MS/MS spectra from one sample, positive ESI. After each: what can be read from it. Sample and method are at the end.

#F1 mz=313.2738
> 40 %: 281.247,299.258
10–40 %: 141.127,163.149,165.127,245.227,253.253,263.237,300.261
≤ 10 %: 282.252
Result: Ion C19H37O3+, likely [M+H]+ of C19H36O3; structure open. Likely class: Fatty Acyls. (p = 0.92). RT 588 s.
Assigned peaks: 299.258 C18H35O3+; 281.247 C18H33O2+; 263.237 C18H31O+; 253.253 C17H33O+; 245.227 C18H29+; 165.127 C11H17O+; 163.149 C12H19+; 141.127 C9H17O+

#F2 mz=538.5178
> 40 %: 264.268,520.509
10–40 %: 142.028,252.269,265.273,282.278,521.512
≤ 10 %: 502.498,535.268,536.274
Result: Fragments are those of a ceramide. Mass fits Cer 18:1;O2/16:0, C34H67NO3, as [M+H]+. RT 604 s.
Assigned peaks: 520.509 C34H66NO2+; 502.498 C34H64NO+; 282.278 C18H36NO+; 264.268 C18H34N+; 252.269 C17H34N+

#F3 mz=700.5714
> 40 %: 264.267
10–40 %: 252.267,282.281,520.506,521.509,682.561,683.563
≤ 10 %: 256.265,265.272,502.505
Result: HexCer 18:1;O2/16:0, C40H77NO8, [M+H]+; hexosylceramide by its class-specific fragments. RT 731 s.
Assigned peaks: 682.561 C40H76NO7+; 521.509 C38H65+; 520.506 C34H66NO2+; 264.267 C18H34N+; 256.265 C16H34NO+; 252.267 C17H34N+

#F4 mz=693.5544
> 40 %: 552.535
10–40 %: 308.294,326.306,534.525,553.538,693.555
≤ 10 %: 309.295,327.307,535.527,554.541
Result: [M+H]+ of PE-Cer 35:0;O3, C37H77N2O7P. (p = 0.91). RT 816 s.
Assigned peaks: 693.555 C37H78N2O7P+ precursor; 552.535 C35H70NO3+; 534.525 C35H68NO2+; 326.306 C20H40NO2+; 308.294 C20H38NO+

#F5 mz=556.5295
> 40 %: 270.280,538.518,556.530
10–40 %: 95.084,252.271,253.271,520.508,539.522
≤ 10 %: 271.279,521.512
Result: Ion C34H70NO4+, likely [M+H]+ of C34H69NO4; structure open. Likely class: Sphingolipids. (p = 0.97). RT 759 s.
Assigned peaks: 556.530 C34H70NO4+ precursor; 538.518 C34H68NO3+; 520.508 C34H66NO2+; 270.280 C17H36NO+; 95.084 C7H11+

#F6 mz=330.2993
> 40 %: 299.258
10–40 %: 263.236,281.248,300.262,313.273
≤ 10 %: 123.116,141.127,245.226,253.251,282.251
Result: The ion is C19H40NO3+. Likely class: Fatty Acyls. (p = 0.98). RT 589 s.
Assigned peaks: 313.273 C19H37O3+; 299.258 C18H35O3+; 281.248 C18H33O2+; 263.236 C18H31O+; 253.251 C17H33O+; 245.226 C18H29+; 141.127 C9H17O+

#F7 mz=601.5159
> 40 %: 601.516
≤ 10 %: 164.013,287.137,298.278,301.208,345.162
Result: No annotation. RT 596 s.

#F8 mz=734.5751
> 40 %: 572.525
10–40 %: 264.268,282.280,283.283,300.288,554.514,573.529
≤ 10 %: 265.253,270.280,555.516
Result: Ion C40H80NO10+, likely [M+H]+ of C40H79NO10; structure open. Likely class: Sphingolipids. (p = 0.99). RT 683 s.
Assigned peaks: 572.525 C34H70NO5+; 554.514 C34H68NO4+; 300.288 C18H38NO2+; 282.280 C18H36NO+; 270.280 C17H36NO+; 265.253 C18H33O+; 264.268 C18H34N+

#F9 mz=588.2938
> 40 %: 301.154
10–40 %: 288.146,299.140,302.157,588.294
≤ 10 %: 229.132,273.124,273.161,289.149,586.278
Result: No confident match or formula. RT 660 s.

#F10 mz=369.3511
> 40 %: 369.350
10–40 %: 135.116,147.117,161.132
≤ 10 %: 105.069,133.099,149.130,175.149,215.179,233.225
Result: The ion is C27H45+. Likely class: Steroids and steroid derivatives. (p = 1.00). RT 784 s.
Assigned peaks: 369.350 C27H45+ precursor; 233.225 C17H29+; 215.179 C16H23+; 175.149 C13H19+; 161.132 C12H17+; 147.117 C11H15+; 135.116 C10H15+; 105.069 C8H9+

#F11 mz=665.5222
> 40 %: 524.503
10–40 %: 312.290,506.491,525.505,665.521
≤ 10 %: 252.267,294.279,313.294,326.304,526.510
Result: Ion C35H74N2O7P+, likely [M+H]+ of C35H73N2O7P; structure open. Likely class: Organic phosphoric acids and derivatives. (p = 0.96). RT 629 s.
Assigned peaks: 665.521 C35H74N2O7P+ precursor; 524.503 C33H66NO3+; 506.491 C33H64NO2+; 326.304 C20H40NO2+; 312.290 C19H38NO2+; 294.279 C19H36NO+; 252.267 C17H34N+

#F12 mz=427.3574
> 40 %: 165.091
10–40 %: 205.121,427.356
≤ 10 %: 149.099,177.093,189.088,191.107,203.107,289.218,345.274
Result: The ion is C29H47O2+. Likely class: Prenol lipids. (p = 0.94). RT 582 s.
Ranked candidates for C29H46O2 [M+H]+: 0.48 CC(C)=CCCC(C)=CCCC(C)CCCC1(C)CCc2c(C)c(O)c(C)c(C)c2O1; 0.52 something else
Assigned peaks: 427.356 C29H47O2+ precursor; 289.218 C19H29O2+; 205.121 C13H17O2+; 203.107 C13H15O2+; 191.107 C12H15O2+; 165.091 C10H13O2+

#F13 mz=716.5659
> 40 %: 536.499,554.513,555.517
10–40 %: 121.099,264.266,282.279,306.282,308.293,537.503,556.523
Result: [M+H-H2O]+ of HexCer 34:0;O4, C40H79NO10. (p = 0.92). RT 700 s.
Assigned peaks: 556.523 C38H68O2+•; 554.513 C34H68NO4+; 537.503 C38H65O+; 308.293 C20H38NO+; 282.279 C18H36NO+

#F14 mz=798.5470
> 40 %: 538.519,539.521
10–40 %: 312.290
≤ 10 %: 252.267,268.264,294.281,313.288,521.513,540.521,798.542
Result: Ion C40H81NO12P+, likely [M+H]+ of C40H80NO12P; structure open. Likely class: Sphingolipids. (p = 0.96). RT 648 s.
Assigned peaks: 798.542 C40H81NO12P+ precursor; 538.519 C34H68NO3+; 313.288 C23H37+; 312.290 C19H38NO2+; 294.281 C19H36NO+; 268.264 C17H34NO+

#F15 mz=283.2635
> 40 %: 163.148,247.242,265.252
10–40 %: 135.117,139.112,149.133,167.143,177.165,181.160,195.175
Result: The ion is C18H35O2+. (p = 1.00). RT 608 s.
Assigned peaks: 265.252 C18H33O+; 247.242 C18H31+; 195.175 C13H23O+; 181.160 C12H21O+; 167.143 C11H19O+; 149.133 C11H17+; 139.112 C9H15O+; 135.117 C10H15+

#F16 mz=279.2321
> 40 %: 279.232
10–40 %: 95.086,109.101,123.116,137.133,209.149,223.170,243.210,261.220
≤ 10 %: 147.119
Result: The ion is C18H31O2+. (p = 1.00). RT 532 s.
Assigned peaks: 279.232 C18H31O2+ precursor; 261.220 C18H29O+; 243.210 C18H27+; 223.170 C14H23O2+; 137.133 C10H17+; 123.116 C9H15+; 109.101 C8H13+; 95.086 C7H11+

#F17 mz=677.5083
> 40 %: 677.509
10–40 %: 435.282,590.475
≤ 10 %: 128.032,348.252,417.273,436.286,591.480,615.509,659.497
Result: Ion C37H70N2NaO7+, likely [M+Na]+ of C37H70N2O7; structure open. Likely class: Carboxylic acids and derivatives. (p = 0.98). RT 764 s.
Ranked candidates for C37H70N2O7 [M+Na]+: 0.48 CC(C)CCCCCCCCCCCC(=O)OC(CCCCCCCCCCCC(C)C)CC(=O)NCC(=O)NC(CO)C(=O)O; 0.07 NAGlySer 15:0/17:0, CCCCCCCCCCCCCCC(=O)OC(CCCCCCCC)CCCCCCCC(=O)NCC(=O)NC(CO)C(=O)O; 0.05 CCCC(C)CCCCCCCCCC(CC(=O)NCC(=O)NC(CO)C(=O)O)OC(=O)CCCCCCCCCCCC(C)C; 0.40 something else
Assigned peaks: 677.509 C37H70N2NaO7+ precursor; 659.497 C37H68N2NaO6+; 615.509 C36H68N2NaO4+; 435.282 C22H40N2NaO5+; 417.273 C22H38N2NaO4+; 128.032 C3H7NNaO3+

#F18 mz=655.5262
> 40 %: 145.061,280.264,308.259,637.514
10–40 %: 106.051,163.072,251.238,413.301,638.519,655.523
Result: Ion C37H71N2O7+, likely [M+H]+ of C37H70N2O7; structure open. Likely class: Carboxylic acids and derivatives. (p = 0.98). RT 763 s.
Ranked candidates for C37H70N2O7 [M+H]+: 0.49 CC(C)CCCCCCCCCCCC(=O)OC(CCCCCCCCCCCC(C)C)CC(=O)NCC(=O)NC(CO)C(=O)O; 0.05 NAGlySer 15:0/17:0, CCCCCCCCCCCCCCC(=O)OC(CCCCCCCC)CCCCCCCC(=O)NCC(=O)NC(CO)C(=O)O; 0.46 something else
Assigned peaks: 655.523 C37H71N2O7+ precursor; 637.514 C37H69N2O6+; 413.301 C22H41N2O5+; 308.259 C19H34NO2+; 280.264 C18H34NO+; 251.238 C17H31O+; 163.072 C5H11N2O4+; 145.061 C5H9N2O3+; 106.051 C3H8NO3+

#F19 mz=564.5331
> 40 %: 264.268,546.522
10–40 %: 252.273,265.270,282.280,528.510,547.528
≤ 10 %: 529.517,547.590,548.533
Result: Lipid: Cer 18:1;O2/18:1 (C36H69NO3, [M+H]+). RT 641 s.
Assigned peaks: 546.522 C36H68NO2+; 528.510 C36H66NO+; 282.280 C18H36NO+; 264.268 C18H34N+

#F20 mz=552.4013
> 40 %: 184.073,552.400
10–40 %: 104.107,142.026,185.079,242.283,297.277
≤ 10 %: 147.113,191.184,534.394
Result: Lipid: LPC 20:0 (C28H58NO7P, [M+H]+). RT 539 s.
Assigned peaks: 552.400 C28H59NO7P+ precursor; 534.394 C28H57NO6P+; 297.277 C19H37O2+; 242.283 C16H36N+; 184.073 C5H15NO4P+; 142.026 C2H9NO4P+; 104.107 C5H14NO+

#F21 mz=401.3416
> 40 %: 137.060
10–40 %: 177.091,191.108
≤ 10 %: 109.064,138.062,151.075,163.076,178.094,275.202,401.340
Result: The ion is C27H45O2+. Likely class: Prenol lipids. (p = 0.99). RT 593 s.
Ranked candidates for C27H44O2 [M+H]+: 0.30 CC(=CCCC1(C)CCc2cc(O)cc(C)c2O1)CCCC(C)CCCC(C)C; 0.70 something else
Assigned peaks: 401.340 C27H45O2+ precursor; 191.108 C12H15O2+; 177.091 C11H13O2+; 163.076 C10H11O2+; 151.075 C9H11O2+; 137.060 C8H9O2+

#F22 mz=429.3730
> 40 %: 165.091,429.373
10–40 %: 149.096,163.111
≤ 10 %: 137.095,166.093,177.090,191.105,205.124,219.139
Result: The ion is C29H49O2+. Likely class: Prenol lipids. (p = 0.96). RT 735 s.
Assigned peaks: 429.373 C29H49O2+ precursor; 219.139 C14H19O2+; 205.124 C13H17O2+; 191.105 C12H15O2+; 177.090 C11H13O2+; 165.091 C10H13O2+; 163.111 C11H15O+; 149.096 C10H13O+; 137.095 C9H13O+

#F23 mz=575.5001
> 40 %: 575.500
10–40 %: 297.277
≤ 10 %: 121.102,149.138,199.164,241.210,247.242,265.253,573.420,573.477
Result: No confident match or formula. RT 608 s.

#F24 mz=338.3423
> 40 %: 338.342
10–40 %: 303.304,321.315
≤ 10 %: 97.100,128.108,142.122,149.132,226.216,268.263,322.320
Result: Ion C22H44NO+, likely [M+H]+ of C22H43NO; structure open. Likely class: Fatty Acyls. (p = 0.95). RT 673 s.
Assigned peaks: 338.342 C22H44NO+ precursor; 321.315 C22H41O+; 303.304 C22H39+; 268.263 C17H34NO+; 226.216 C14H28NO+; 149.132 C11H17+; 142.122 C8H16NO+; 128.108 C7H14NO+

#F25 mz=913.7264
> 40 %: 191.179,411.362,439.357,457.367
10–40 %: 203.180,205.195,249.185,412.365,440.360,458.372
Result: The ion is C60H97O6+. (p = 0.96). RT 550 s.
Assigned peaks: 457.367 C30H49O3+; 439.357 C30H47O2+; 411.362 C29H47O+; 249.185 C16H25O2+; 205.195 C15H25+; 203.180 C15H23+; 191.179 C14H23+

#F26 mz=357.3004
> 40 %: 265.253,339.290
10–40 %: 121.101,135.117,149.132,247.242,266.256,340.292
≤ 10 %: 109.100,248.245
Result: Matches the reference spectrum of MG 18:1: C21H40O4, ion [M+H]+. (monoacylglycerol). RT 559 s.
Assigned peaks: 339.290 C21H39O3+; 265.253 C18H33O+; 247.242 C18H31+; 149.132 C11H17+; 135.117 C10H15+; 121.101 C9H13+; 109.100 C8H13+

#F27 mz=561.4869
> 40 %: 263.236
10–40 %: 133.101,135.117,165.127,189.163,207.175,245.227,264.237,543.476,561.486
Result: The ion is C36H65O4+. Likely class: Fatty Acyls. (p = 1.00). RT 570 s.
Assigned peaks: 561.486 C36H65O4+ precursor; 543.476 C36H63O3+; 263.236 C18H31O+; 245.227 C18H29+; 207.175 C14H23O+; 189.163 C14H21+; 165.127 C11H17O+; 135.117 C10H15+; 133.101 C10H13+

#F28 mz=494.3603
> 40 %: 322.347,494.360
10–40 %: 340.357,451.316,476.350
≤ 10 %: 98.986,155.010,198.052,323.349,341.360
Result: Tentative: LPE O-20:1 (C25H52NO6P, [M+H]+). (ether lysophosphatidylethanolamine). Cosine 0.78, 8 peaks. RT 546 s.
Assigned peaks: 494.360 C25H53NO6P+ precursor; 476.350 C25H51NO5P+; 340.357 C22H46NO+; 322.347 C22H44N+; 198.052 C5H13NO5P+; 155.010 C3H8O5P+

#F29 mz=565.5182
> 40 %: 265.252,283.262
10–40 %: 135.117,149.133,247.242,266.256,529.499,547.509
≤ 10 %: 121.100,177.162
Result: The ion is C36H69O4+. Likely class: Fatty Acyls. (p = 1.00). RT 610 s.
Assigned peaks: 547.509 C36H67O3+; 529.499 C36H65O2+; 283.262 C18H35O2+; 265.252 C18H33O+; 247.242 C18H31+; 177.162 C13H21+; 149.133 C11H17+; 135.117 C10H15+; 121.100 C9H13+

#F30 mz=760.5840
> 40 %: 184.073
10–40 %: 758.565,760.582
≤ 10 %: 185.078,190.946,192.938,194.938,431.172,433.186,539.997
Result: Lipid: PC 34:1 (C42H82NO8P, [M+H]+). RT 544 s.
Assigned peaks: 760.582 C42H83NO8P+ precursor; 184.073 C5H15NO4P+

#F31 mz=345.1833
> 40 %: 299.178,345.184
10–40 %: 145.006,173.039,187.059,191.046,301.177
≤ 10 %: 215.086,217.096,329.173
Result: No confident match or formula. RT 606 s.

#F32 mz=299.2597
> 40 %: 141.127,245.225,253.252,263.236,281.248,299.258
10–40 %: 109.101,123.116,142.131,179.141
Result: The ion is C18H35O3+. Possibly formed in the source. (p = 1.00). RT 589 s.
Assigned peaks: 299.258 C18H35O3+ precursor; 281.248 C18H33O2+; 263.236 C18H31O+; 253.252 C17H33O+; 245.225 C18H29+; 141.127 C9H17O+; 123.116 C9H15+; 109.101 C8H13+

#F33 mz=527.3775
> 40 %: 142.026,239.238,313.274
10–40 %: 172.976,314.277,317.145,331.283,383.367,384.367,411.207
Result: No confident match or formula. RT 553 s.

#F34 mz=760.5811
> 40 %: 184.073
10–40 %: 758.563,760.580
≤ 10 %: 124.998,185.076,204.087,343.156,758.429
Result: phosphatidylcholine; PC 34:1; C42H82NO8P; [M+H]+. RT 577 s.
Assigned peaks: 760.580 C42H83NO8P+ precursor; 184.073 C5H15NO4P+

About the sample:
Species: Homo sapiens
MS platform: maXis
Study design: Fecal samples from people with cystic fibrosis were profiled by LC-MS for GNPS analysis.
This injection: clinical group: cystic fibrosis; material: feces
Project: CF Fecal study
